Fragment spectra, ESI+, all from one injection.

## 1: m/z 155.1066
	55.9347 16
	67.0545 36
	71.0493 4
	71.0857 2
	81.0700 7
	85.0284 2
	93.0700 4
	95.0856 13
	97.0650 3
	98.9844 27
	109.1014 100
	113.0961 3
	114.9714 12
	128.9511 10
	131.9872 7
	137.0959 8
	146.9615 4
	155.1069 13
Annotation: Likely formula C9H14O2 ([M+H]+, ion C9H15O2+). Estimated probability 0.83.
Peak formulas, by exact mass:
- m/z 155.1069 C9H15O2+ precursor
- m/z 137.0959 C9H13O+ loss of H2O
- m/z 109.1014 C8H13+ loss of CH2O2
- m/z 95.0856 C7H11+ loss of C2H4O2
- m/z 81.0700 C6H9+ loss of C3H6O2
- m/z 71.0493 C4H7O+ loss of C5H8O
- m/z 67.0545 C5H7+ loss of C4H8O2

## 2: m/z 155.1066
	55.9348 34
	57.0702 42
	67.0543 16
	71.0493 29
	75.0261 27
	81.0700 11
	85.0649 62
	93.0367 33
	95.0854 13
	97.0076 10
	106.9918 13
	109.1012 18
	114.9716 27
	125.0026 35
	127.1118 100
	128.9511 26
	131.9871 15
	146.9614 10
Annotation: Composition C9H15O2+; not identified further. Estimated probability 0.99.
Peak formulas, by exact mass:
- m/z 127.1118 C8H15O+ loss of CO
- m/z 109.1012 C8H13+ loss of CH2O2
- m/z 95.0854 C7H11+ loss of C2H4O2
- m/z 85.0649 C5H9O+ loss of C4H6O
- m/z 81.0700 C6H9+ loss of C3H6O2
- m/z 71.0493 C4H7O+ loss of C5H8O
- m/z 67.0543 C5H7+ loss of C4H8O2
- m/z 57.0702 C4H9+ loss of C5H6O2

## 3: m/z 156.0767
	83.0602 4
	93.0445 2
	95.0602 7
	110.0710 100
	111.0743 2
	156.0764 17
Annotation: histidine, NC(Cc1c[nH]cn1)C(=O)O; C6H9N3O2, [M+H]+. No standard was run. Likely class: Carboxylic acids and derivatives. Estimated probability 0.91.
Structure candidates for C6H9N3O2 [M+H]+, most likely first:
- 91% histidine, NC(Cc1c[nH]cn1)C(=O)O
- 9% not listed
Peak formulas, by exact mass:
- m/z 156.0764 C6H10N3O2+ precursor
- m/z 110.0710 C5H8N3+ histidine immonium
- m/z 95.0602 C5H7N2+ loss of CH3NO2

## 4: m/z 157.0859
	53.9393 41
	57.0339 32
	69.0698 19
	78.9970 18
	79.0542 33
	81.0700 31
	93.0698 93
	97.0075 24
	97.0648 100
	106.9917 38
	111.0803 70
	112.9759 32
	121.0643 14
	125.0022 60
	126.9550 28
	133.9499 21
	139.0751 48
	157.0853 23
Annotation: Likely formula C8H12O3 ([M+H]+, ion C8H13O3+). Estimated probability 0.91.
Structure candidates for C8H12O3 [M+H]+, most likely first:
- 15% 5-(3-oxobutyl)oxolan-2-one, CC(=O)CCC1CCC(=O)O1
- 6% 6-(2-oxopropyl)oxan-2-one, CC(=O)CC1CCCC(=O)O1
- 79% not listed
Peak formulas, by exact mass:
- m/z 157.0853 C8H13O3+ precursor
- m/z 139.0751 C8H11O2+ loss of H2O
- m/z 121.0643 C8H9O+ loss of 2 H2O
- m/z 111.0803 C7H11O+ loss of CH2O2
- m/z 97.0648 C6H9O+ loss of C2H4O2
- m/z 93.0698 C7H9+ loss of CH2O2 + H2O
- m/z 81.0700 C6H9+ loss of C2H4O3
- m/z 79.0542 C6H7+ loss of C2H6O3
- m/z 69.0698 C5H9+ loss of C3H4O3
- m/z 57.0339 C3H5O+

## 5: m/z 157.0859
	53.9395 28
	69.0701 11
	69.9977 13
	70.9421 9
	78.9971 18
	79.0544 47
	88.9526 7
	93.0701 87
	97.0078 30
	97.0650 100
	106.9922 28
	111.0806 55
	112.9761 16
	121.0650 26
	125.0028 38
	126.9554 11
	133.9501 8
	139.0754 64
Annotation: Likely formula C8H12O3 ([M+H]+, ion C8H13O3+). Estimated probability 0.94.
Structure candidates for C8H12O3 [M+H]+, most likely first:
- 16% 5-(3-oxobutyl)oxolan-2-one, CC(=O)CCC1CCC(=O)O1
- 6% 6-(2-oxopropyl)oxan-2-one, CC(=O)CC1CCCC(=O)O1
- 78% not listed
Peak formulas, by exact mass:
- m/z 139.0754 C8H11O2+ loss of H2O
- m/z 121.0650 C8H9O+ loss of 2 H2O
- m/z 111.0806 C7H11O+ loss of CH2O2
- m/z 97.0650 C6H9O+ loss of C2H4O2
- m/z 93.0701 C7H9+ loss of CH2O2 + H2O
- m/z 79.0544 C6H7+ loss of C2H6O3
- m/z 69.0701 C5H9+ loss of C3H4O3

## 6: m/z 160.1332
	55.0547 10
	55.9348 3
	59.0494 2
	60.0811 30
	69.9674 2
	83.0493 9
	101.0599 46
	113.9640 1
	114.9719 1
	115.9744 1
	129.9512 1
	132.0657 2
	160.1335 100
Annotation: Composition C8H18NO2+; not identified further. Estimated probability 1.00.
Peak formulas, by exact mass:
- m/z 160.1335 C8H18NO2+ precursor
- m/z 101.0599 C5H9O2+ loss of C3H9N
- m/z 83.0493 C5H7O+ loss of C3H11NO
- m/z 60.0811 C3H10N+
- m/z 59.0494 C3H7O+
- m/z 55.0547 C4H7+

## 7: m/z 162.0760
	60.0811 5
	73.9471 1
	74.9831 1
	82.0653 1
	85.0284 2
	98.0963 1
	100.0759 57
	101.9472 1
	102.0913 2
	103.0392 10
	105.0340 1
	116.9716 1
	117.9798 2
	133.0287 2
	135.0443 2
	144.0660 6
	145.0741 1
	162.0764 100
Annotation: Composition C6H12NO4+; not identified further. Estimated probability 0.99.
Peak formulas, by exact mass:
- m/z 162.0764 C6H12NO4+ precursor
- m/z 144.0660 C6H10NO3+ loss of H2O
- m/z 103.0392 C4H7O3+ loss of C2H5NO
- m/z 100.0759 C5H10NO+ loss of CH2O3
- m/z 60.0811 C3H10N+

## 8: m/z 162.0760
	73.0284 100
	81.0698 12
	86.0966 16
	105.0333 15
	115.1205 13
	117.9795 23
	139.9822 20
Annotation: Composition C6H12NO4+; not identified further. Estimated probability 0.97.
Peak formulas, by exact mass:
- m/z 73.0284 C3H5O2+ loss of C3H7NO2

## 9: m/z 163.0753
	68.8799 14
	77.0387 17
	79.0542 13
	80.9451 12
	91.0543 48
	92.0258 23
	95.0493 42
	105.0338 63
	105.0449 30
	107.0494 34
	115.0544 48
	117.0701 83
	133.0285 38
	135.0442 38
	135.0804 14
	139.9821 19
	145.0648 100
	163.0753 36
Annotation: Composition C10H11O2+; not identified further. Estimated probability 1.00.
Peak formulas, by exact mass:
- m/z 163.0753 C10H11O2+ precursor
- m/z 145.0648 C10H9O+ loss of H2O
- m/z 135.0804 C9H11O+ loss of CO
- m/z 135.0442 C8H7O2+ loss of C2H4
- m/z 133.0285 C8H5O2+ loss of C2H6
- m/z 117.0701 C9H9+ loss of CH2O2
- m/z 115.0544 C9H7+ loss of CH4O2
- m/z 107.0494 C7H7O+ loss of C3H4O
- m/z 105.0338 C7H5O+ loss of C3H6O
- m/z 95.0493 C6H7O+ loss of C4H4O
- m/z 92.0258 C6H4O+•
- m/z 91.0543 C7H7+ loss of C3H4O2
- m/z 79.0542 C6H7+ loss of C4H4O2
- m/z 77.0387 C6H5+ loss of C4H6O2

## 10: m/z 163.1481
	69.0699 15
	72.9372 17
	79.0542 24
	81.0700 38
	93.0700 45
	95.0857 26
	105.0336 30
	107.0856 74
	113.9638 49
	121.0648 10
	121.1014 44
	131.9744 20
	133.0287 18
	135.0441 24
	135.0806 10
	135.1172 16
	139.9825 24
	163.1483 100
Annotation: Composition C12H19+; not identified further. Estimated probability 0.99.
Peak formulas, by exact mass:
- m/z 163.1483 C12H19+ precursor
- m/z 135.1172 C10H15+ loss of C2H4
- m/z 121.1014 C9H13+ loss of C3H6
- m/z 107.0856 C8H11+ loss of C4H8
- m/z 95.0857 C7H11+ loss of C5H8
- m/z 93.0700 C7H9+ loss of C5H10
- m/z 81.0700 C6H9+ loss of C6H10
- m/z 79.0542 C6H7+ loss of C6H12
- m/z 69.0699 C5H9+ loss of C7H10

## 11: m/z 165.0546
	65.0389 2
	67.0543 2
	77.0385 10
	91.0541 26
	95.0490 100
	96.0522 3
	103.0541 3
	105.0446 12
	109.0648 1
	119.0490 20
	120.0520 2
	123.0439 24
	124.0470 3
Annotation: Composition C9H9O3+; not identified further. Estimated probability 1.00.
Peak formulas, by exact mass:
- m/z 123.0439 C7H7O2+ loss of C2H2O
- m/z 119.0490 C8H7O+ loss of CH2O2
- m/z 95.0490 C6H7O+ loss of C3H2O2
- m/z 91.0541 C7H7+ loss of C2H2O3
- m/z 77.0385 C6H5+ loss of C3H4O3

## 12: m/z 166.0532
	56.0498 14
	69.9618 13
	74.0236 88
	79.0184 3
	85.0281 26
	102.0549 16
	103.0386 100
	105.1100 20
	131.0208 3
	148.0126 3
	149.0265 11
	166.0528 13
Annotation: Methionine sulfoxide, C[S+]([O-])CCC(N)C(=O)O; C5H11NO3S, [M+H]+. No standard was run. Likely class: Carboxylic acids and derivatives. Estimated probability 0.94.
Structure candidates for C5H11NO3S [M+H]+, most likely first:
- 94% Methionine sulfoxide, C[S+]([O-])CCC(N)C(=O)O
- 6% not listed
Peak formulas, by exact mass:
- m/z 166.0528 C5H12NO3S+ precursor
- m/z 149.0265 C5H9O3S+ loss of NH3
- m/z 103.0386 C4H7O3+ loss of CH5NS
- m/z 102.0549 C4H8NO2+ loss of CH4OS
- m/z 85.0281 C4H5O2+ loss of CH7NOS
- m/z 74.0236 C2H4NO2+ loss of C3H8OS
- m/z 56.0498 C3H6N+

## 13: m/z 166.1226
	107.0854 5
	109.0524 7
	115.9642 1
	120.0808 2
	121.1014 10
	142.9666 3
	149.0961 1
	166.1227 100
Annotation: Composition C10H16NO+; not identified further. Estimated probability 1.00.
Peak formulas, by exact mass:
- m/z 166.1227 C10H16NO+ precursor
- m/z 149.0961 C10H13O+ loss of NH3
- m/z 121.1014 C9H13+ loss of CH3NO
- m/z 120.0808 C8H10N+ loss of C2H6O
- m/z 109.0524 C6H7NO+•
- m/z 107.0854 C8H11+ loss of C2H5NO

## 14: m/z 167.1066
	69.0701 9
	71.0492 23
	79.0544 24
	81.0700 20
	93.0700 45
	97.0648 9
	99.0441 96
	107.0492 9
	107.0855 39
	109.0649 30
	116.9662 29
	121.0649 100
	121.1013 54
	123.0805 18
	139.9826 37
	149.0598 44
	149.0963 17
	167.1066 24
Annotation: Likely formula C10H14O2 ([M+H]+, ion C10H15O2+). Estimated probability 0.93.
Structure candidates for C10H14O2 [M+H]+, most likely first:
- 17% Nepetalactone, CC1=COC(=O)C2C(C)CCC12
- 83% not listed
Peak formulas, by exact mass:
- m/z 167.1066 C10H15O2+ precursor
- m/z 149.0963 C10H13O+ loss of H2O
- m/z 123.0805 C8H11O+ loss of C2H4O
- m/z 121.1013 C9H13+ loss of CH2O2
- m/z 121.0649 C8H9O+ loss of C2H6O
- m/z 109.0649 C7H9O+ loss of C3H6O
- m/z 107.0855 C8H11+ loss of C2H4O2
- m/z 107.0492 C7H7O+ loss of C3H8O
- m/z 99.0441 C5H7O2+ loss of C5H8
- m/z 97.0648 C6H9O+ loss of C4H6O
- m/z 93.0700 C7H9+ loss of C3H6O2
- m/z 81.0700 C6H9+ loss of C4H6O2
- m/z 79.0544 C6H7+ loss of C4H8O2
- m/z 71.0492 C4H7O+ loss of C6H8O
- m/z 69.0701 C5H9+ loss of C5H6O2

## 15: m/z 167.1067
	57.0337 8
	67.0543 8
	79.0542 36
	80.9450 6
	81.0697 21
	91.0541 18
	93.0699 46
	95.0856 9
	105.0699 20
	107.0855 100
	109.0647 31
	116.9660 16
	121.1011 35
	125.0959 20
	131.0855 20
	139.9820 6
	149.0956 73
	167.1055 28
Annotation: Composition C10H15O2+; not identified further. Estimated probability 1.00.
Peak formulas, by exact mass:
- m/z 167.1055 C10H15O2+ precursor
- m/z 149.0956 C10H13O+ loss of H2O
- m/z 131.0855 C10H11+ loss of 2 H2O
- m/z 125.0959 C8H13O+ loss of C2H2O
- m/z 121.1011 C9H13+ loss of CH2O2
- m/z 109.0647 C7H9O+ loss of C3H6O
- m/z 107.0855 C8H11+ loss of C2H4O2
- m/z 105.0699 C8H9+ loss of C2H6O2
- m/z 95.0856 C7H11+ loss of C3H4O2
- m/z 93.0699 C7H9+ loss of C3H6O2
- m/z 91.0541 C7H7+ loss of C3H8O2
- m/z 81.0697 C6H9+ loss of C4H6O2
- m/z 79.0542 C6H7+ loss of C4H8O2
- m/z 67.0543 C5H7+
- m/z 57.0337 C3H5O+

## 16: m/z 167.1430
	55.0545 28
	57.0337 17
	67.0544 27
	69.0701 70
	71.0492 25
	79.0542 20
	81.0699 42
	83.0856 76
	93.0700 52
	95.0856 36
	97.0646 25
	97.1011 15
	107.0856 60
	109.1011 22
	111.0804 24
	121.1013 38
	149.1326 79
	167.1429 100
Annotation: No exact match. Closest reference: 12-Hydroxy lauric acid, O=C(O)CCCCCCCCCCCO ([M+H-2H2O]+ 181.1587), shifted by -14.0157 (-CH2). That gives C11H19O+. The scaffold is a hypothesis.
Peak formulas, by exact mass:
- m/z 167.1429 C11H19O+ precursor
- m/z 149.1326 C11H17+ loss of H2O
- m/z 121.1013 C9H13+ loss of C2H6O
- m/z 111.0804 C7H11O+ loss of C4H8
- m/z 109.1011 C8H13+ loss of C3H6O
- m/z 107.0856 C8H11+ loss of C3H8O
- m/z 97.1011 C7H13+ loss of C4H6O
- m/z 97.0646 C6H9O+ loss of C5H10
- m/z 95.0856 C7H11+ loss of C4H8O
- m/z 93.0700 C7H9+ loss of C4H10O
- m/z 83.0856 C6H11+ loss of C5H8O
- m/z 81.0699 C6H9+ loss of C5H10O
- m/z 79.0542 C6H7+ loss of C5H12O
- m/z 71.0492 C4H7O+ loss of C7H12
- m/z 69.0701 C5H9+ loss of C6H10O
- m/z 67.0544 C5H7+
- m/z 57.0337 C3H5O+
- m/z 55.0545 C4H7+

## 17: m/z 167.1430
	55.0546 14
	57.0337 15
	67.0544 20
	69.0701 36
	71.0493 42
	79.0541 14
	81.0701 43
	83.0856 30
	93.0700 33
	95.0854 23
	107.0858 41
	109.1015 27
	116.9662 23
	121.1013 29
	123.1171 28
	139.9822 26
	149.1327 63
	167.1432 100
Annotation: Likely formula C11H18O ([M+H]+, ion C11H19O+). Estimated probability 0.78.
Peak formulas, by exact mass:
- m/z 167.1432 C11H19O+ precursor
- m/z 149.1327 C11H17+ loss of H2O
- m/z 123.1171 C9H15+ loss of C2H4O
- m/z 121.1013 C9H13+ loss of C2H6O
- m/z 109.1015 C8H13+ loss of C3H6O
- m/z 107.0858 C8H11+ loss of C3H8O
- m/z 95.0854 C7H11+ loss of C4H8O
- m/z 93.0700 C7H9+ loss of C4H10O
- m/z 83.0856 C6H11+ loss of C5H8O
- m/z 81.0701 C6H9+ loss of C5H10O
- m/z 79.0541 C6H7+ loss of C5H12O
- m/z 71.0493 C4H7O+ loss of C7H12
- m/z 69.0701 C5H9+ loss of C6H10O
- m/z 67.0544 C5H7+
- m/z 57.0337 C3H5O+
- m/z 55.0546 C4H7+

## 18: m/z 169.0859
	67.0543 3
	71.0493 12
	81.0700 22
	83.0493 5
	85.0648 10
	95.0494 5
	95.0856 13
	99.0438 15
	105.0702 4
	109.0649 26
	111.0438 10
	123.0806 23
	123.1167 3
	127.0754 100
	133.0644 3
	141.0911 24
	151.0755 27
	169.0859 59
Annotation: Likely formula C9H12O3 ([M+H]+, ion C9H13O3+). Estimated probability 0.92.
Structure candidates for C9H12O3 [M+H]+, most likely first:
- 6% 3-methyl-4,7-dioxooct-2-enal, CC(=O)CCC(=O)C(C)=CC=O
- 5% 3-acetyl-4-methylhex-3-ene-2,5-dione, CC(=O)C(C)=C(C(C)=O)C(C)=O
- 4% 4-acetylhept-3-ene-2,6-dione, CC(=O)C=C(CC(C)=O)C(C)=O
- 4% CC(=O)C1=C(C)OC2OCCC12
- 81% not listed
Peak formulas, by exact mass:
- m/z 169.0859 C9H13O3+ precursor
- m/z 151.0755 C9H11O2+ loss of H2O
- m/z 141.0911 C8H13O2+ loss of CO
- m/z 127.0754 C7H11O2+ loss of C2H2O
- m/z 123.0806 C8H11O+ loss of CH2O2
- m/z 111.0438 C6H7O2+ loss of C3H6O
- m/z 109.0649 C7H9O+ loss of C2H4O2
- m/z 99.0438 C5H7O2+ loss of C4H6O
- m/z 95.0856 C7H11+ loss of C2H2O3
- m/z 95.0494 C6H7O+ loss of C3H6O2
- m/z 85.0648 C5H9O+ loss of C4H4O2
- m/z 83.0493 C5H7O+ loss of C4H6O2
- m/z 81.0700 C6H9+ loss of C3H4O3
- m/z 71.0493 C4H7O+ loss of C5H6O2

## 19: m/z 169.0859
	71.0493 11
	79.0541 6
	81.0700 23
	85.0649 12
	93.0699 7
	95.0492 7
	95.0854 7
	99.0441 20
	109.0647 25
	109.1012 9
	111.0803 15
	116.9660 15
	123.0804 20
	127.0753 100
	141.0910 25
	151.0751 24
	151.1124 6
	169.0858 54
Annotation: Likely formula C9H12O3 ([M+H]+, ion C9H13O3+). Estimated probability 0.90.
Structure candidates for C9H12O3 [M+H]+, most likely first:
- 6% 3-methyl-4,7-dioxooct-2-enal, CC(=O)CCC(=O)C(C)=CC=O
- 5% 3-acetyl-4-methylhex-3-ene-2,5-dione, CC(=O)C(C)=C(C(C)=O)C(C)=O
- 4% 4-acetylhept-3-ene-2,6-dione, CC(=O)C=C(CC(C)=O)C(C)=O
- 4% CC(=O)C1=C(C)OC2OCCC12
- 81% not listed
Peak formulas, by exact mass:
- m/z 169.0858 C9H13O3+ precursor
- m/z 151.0751 C9H11O2+ loss of H2O
- m/z 141.0910 C8H13O2+ loss of CO
- m/z 127.0753 C7H11O2+ loss of C2H2O
- m/z 123.0804 C8H11O+ loss of CH2O2
- m/z 111.0803 C7H11O+ loss of C2H2O2
- m/z 109.0647 C7H9O+ loss of C2H4O2
- m/z 99.0441 C5H7O2+ loss of C4H6O
- m/z 95.0854 C7H11+ loss of C2H2O3
- m/z 95.0492 C6H7O+ loss of C3H6O2
- m/z 93.0699 C7H9+ loss of C2H4O3
- m/z 85.0649 C5H9O+ loss of C4H4O2
- m/z 81.0700 C6H9+ loss of C3H4O3
- m/z 79.0541 C6H7+ loss of C3H6O3
- m/z 71.0493 C4H7O+ loss of C5H6O2

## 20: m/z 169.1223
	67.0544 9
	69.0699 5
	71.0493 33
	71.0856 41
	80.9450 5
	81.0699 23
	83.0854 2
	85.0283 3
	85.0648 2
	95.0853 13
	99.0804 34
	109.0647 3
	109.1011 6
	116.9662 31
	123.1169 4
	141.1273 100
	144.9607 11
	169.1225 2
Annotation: Composition C10H17O2+; not identified further. Estimated probability 1.00.
Peak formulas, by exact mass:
- m/z 169.1225 C10H17O2+ precursor
- m/z 141.1273 C9H17O+ loss of CO
- m/z 109.1011 C8H13+ loss of C2H4O2
- m/z 99.0804 C6H11O+ loss of C4H6O
- m/z 95.0853 C7H11+ loss of C3H6O2
- m/z 81.0699 C6H9+ loss of C4H8O2
- m/z 71.0856 C5H11+ loss of C5H6O2
- m/z 71.0493 C4H7O+ loss of C6H10O
- m/z 69.0699 C5H9+
- m/z 67.0544 C5H7+

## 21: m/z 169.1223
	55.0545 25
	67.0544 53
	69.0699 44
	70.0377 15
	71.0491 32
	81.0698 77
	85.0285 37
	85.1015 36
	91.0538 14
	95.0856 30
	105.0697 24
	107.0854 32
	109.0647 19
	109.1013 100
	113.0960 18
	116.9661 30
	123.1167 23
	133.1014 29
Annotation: Composition C10H17O2+; not identified further. Estimated probability 1.00.
Peak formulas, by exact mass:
- m/z 133.1014 C10H13+ loss of 2 H2O
- m/z 123.1167 C9H15+ loss of CH2O2
- m/z 113.0960 C7H13O+ loss of C3H4O
- m/z 109.1013 C8H13+ loss of C2H4O2
- m/z 109.0647 C7H9O+ loss of C3H8O
- m/z 107.0854 C8H11+ loss of C2H6O2
- m/z 105.0697 C8H9+ loss of C2H8O2
- m/z 95.0856 C7H11+ loss of C3H6O2
- m/z 91.0538 C7H7+ loss of C3H10O2
- m/z 85.1015 C6H13+ loss of C4H4O2
- m/z 85.0285 C4H5O2+ loss of C6H12
- m/z 81.0698 C6H9+ loss of C4H8O2
- m/z 71.0491 C4H7O+ loss of C6H10O
- m/z 69.0699 C5H9+
- m/z 67.0544 C5H7+
- m/z 55.0545 C4H7+

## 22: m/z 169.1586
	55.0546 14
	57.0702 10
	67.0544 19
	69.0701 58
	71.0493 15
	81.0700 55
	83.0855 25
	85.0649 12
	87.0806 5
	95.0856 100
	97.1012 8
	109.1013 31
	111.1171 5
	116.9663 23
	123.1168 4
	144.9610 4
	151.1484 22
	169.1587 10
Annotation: Likely formula C11H20O ([M+H]+, ion C11H21O+). Estimated probability 0.85.
Structure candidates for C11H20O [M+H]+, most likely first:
- 9% 4,8-Dimethylnona-3,7-dien-2-ol, CC(C)=CCCC(C)=CC(C)O
- 7% 5,7-dimethylnon-5-en-2-one, CCC(C)C=C(C)CCC(C)=O
- 6% 6,8-dimethylnon-5-en-2-one, CC(=O)CCC=C(C)CC(C)C
- 6% 5-methyldec-5-en-2-one, CCCCC=C(C)CCC(C)=O
- 72% not listed
Peak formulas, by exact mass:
- m/z 169.1587 C11H21O+ precursor
- m/z 151.1484 C11H19+ loss of H2O
- m/z 111.1171 C8H15+ loss of C3H6O
- m/z 109.1013 C8H13+ loss of C3H8O
- m/z 97.1012 C7H13+ loss of C4H8O
- m/z 95.0856 C7H11+ loss of C4H10O
- m/z 87.0806 C5H11O+ loss of C6H10
- m/z 85.0649 C5H9O+ loss of C6H12
- m/z 83.0855 C6H11+ loss of C5H10O
- m/z 81.0700 C6H9+ loss of C5H12O
- m/z 71.0493 C4H7O+ loss of C7H14
- m/z 69.0701 C5H9+
- m/z 67.0544 C5H7+
- m/z 57.0702 C4H9+
- m/z 55.0546 C4H7+

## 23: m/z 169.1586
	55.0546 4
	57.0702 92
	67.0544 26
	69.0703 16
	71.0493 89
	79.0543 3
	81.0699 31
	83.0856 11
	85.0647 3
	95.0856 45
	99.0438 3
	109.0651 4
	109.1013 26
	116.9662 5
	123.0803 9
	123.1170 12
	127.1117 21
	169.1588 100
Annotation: Composition C11H21O+; not identified further. Estimated probability 1.00.
Peak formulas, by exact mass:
- m/z 169.1588 C11H21O+ precursor
- m/z 127.1117 C8H15O+ loss of C3H6
- m/z 123.1170 C9H15+ loss of C2H6O
- m/z 109.1013 C8H13+ loss of C3H8O
- m/z 95.0856 C7H11+ loss of C4H10O
- m/z 83.0856 C6H11+ loss of C5H10O
- m/z 81.0699 C6H9+ loss of C5H12O
- m/z 71.0493 C4H7O+ loss of C7H14
- m/z 69.0703 C5H9+
- m/z 67.0544 C5H7+
- m/z 57.0702 C4H9+
- m/z 55.0546 C4H7+

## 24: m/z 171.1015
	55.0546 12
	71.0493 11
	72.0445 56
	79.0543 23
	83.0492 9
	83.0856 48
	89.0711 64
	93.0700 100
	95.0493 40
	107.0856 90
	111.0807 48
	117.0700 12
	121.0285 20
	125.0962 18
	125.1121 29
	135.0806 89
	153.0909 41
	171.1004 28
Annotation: Likely formula C9H14O3 ([M+H]+, ion C9H15O3+). Estimated probability 0.91.
Structure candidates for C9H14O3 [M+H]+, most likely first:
- 18% 5-(4-oxopentyl)oxolan-2-one, CC(=O)CCCC1CCC(=O)O1
- 4% 6-(3-oxobutyl)oxan-2-one, CC(=O)CCC1CCCC(=O)O1
- 78% not listed
Peak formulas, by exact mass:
- m/z 171.1004 C9H15O3+ precursor
- m/z 153.0909 C9H13O2+ loss of H2O
- m/z 135.0806 C9H11O+ loss of 2 H2O
- m/z 125.0962 C8H13O+ loss of CH2O2
- m/z 117.0700 C9H9+ loss of 3 H2O
- m/z 111.0807 C7H11O+ loss of C2H4O2
- m/z 107.0856 C8H11+ loss of CH2O2 + H2O
- m/z 95.0493 C6H7O+ loss of C3H8O2
- m/z 93.0700 C7H9+ loss of C2H6O3
- m/z 83.0856 C6H11+ loss of C3H4O3
- m/z 83.0492 C5H7O+ loss of C4H8O2
- m/z 79.0543 C6H7+ loss of C3H8O3
- m/z 71.0493 C4H7O+
- m/z 55.0546 C4H7+

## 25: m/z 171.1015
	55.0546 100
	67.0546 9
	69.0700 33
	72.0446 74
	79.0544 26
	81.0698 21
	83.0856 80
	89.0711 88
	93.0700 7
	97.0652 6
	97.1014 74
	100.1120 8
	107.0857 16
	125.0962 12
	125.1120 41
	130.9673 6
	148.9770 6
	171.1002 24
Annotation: Composition C9H15O3+; not identified further. Likely class: Lactones. Estimated probability 1.00.
Peak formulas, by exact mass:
- m/z 171.1002 C9H15O3+ precursor
- m/z 125.0962 C8H13O+ loss of CH2O2
- m/z 107.0857 C8H11+ loss of CH2O2 + H2O
- m/z 97.1014 C7H13+ loss of C2H2O3
- m/z 97.0652 C6H9O+ loss of C3H6O2
- m/z 93.0700 C7H9+ loss of C2H6O3
- m/z 83.0856 C6H11+ loss of C3H4O3
- m/z 81.0698 C6H9+ loss of C3H6O3
- m/z 79.0544 C6H7+ loss of C3H8O3
- m/z 69.0700 C5H9+
- m/z 67.0546 C5H7+
- m/z 55.0546 C4H7+

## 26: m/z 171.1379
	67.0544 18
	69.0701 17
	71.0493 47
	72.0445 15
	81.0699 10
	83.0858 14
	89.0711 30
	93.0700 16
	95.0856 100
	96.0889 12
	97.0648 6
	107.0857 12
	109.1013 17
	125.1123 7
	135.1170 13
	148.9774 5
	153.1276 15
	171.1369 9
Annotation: Likely formula C10H18O2 ([M+H]+, ion C10H19O2+). Estimated probability 0.96.
Peak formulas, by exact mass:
- m/z 171.1369 C10H19O2+ precursor
- m/z 153.1276 C10H17O+ loss of H2O
- m/z 135.1170 C10H15+ loss of 2 H2O
- m/z 109.1013 C8H13+ loss of C2H6O2
- m/z 107.0857 C8H11+ loss of C2H8O2
- m/z 97.0648 C6H9O+ loss of C4H10O
- m/z 95.0856 C7H11+ loss of C3H8O2
- m/z 93.0700 C7H9+ loss of C3H10O2
- m/z 83.0858 C6H11+ loss of C4H8O2
- m/z 81.0699 C6H9+ loss of C4H10O2
- m/z 71.0493 C4H7O+
- m/z 69.0701 C5H9+
- m/z 67.0544 C5H7+

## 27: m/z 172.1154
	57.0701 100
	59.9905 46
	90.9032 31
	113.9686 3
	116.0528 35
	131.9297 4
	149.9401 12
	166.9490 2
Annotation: Likely formula C9H17NS ([M+H]+, ion C9H18NS+). Estimated probability 0.93.
Structure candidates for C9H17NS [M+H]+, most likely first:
- 11% 2-isothiocyanato-2,4,4-trimethylpentane, CC(C)(C)CC(C)(C)N=C=S
- 5% CC(C)CCCCCN=C=S (in silico)
- 5% 1-isothiocyanato-2,4,4-trimethylpentane, CC(CN=C=S)CC(C)(C)C
- 79% not listed
Peak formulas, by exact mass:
- m/z 116.0528 C5H10NS+ loss of C4H8
- m/z 59.9905 CH2NS+
- m/z 57.0701 C4H9+

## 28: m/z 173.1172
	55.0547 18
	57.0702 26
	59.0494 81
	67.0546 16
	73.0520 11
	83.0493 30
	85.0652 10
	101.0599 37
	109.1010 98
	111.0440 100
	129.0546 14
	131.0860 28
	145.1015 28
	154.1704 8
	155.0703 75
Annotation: Likely formula C9H16O3 ([M+H]+, ion C9H17O3+). Estimated probability 0.91.
Peak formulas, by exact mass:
- m/z 129.0546 C6H9O3+ loss of C3H8
- m/z 111.0440 C6H7O2+ loss of C3H10O
- m/z 109.1010 C8H13+ loss of CH2O2 + H2O
- m/z 101.0599 C5H9O2+ loss of C4H8O
- m/z 85.0652 C5H9O+ loss of C4H8O2
- m/z 83.0493 C5H7O+ loss of C4H10O2
- m/z 67.0546 C5H7+
- m/z 59.0494 C3H7O+
- m/z 57.0702 C4H9+
- m/z 55.0547 C4H7+

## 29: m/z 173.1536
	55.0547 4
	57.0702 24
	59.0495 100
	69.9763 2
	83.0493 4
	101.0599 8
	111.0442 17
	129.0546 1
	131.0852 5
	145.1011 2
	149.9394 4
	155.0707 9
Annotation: Likely formula C10H20O2 ([M+H]+, ion C10H21O2+). Estimated probability 0.93.
Structure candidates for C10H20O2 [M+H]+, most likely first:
- 44% Heptanal propyleneglycol acetal, CCCCCCC1OCC(C)O1
- 56% not listed
Peak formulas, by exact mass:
- m/z 101.0599 C5H9O2+ loss of C5H12
- m/z 83.0493 C5H7O+ loss of C5H14O
- m/z 59.0495 C3H7O+
- m/z 57.0702 C4H9+
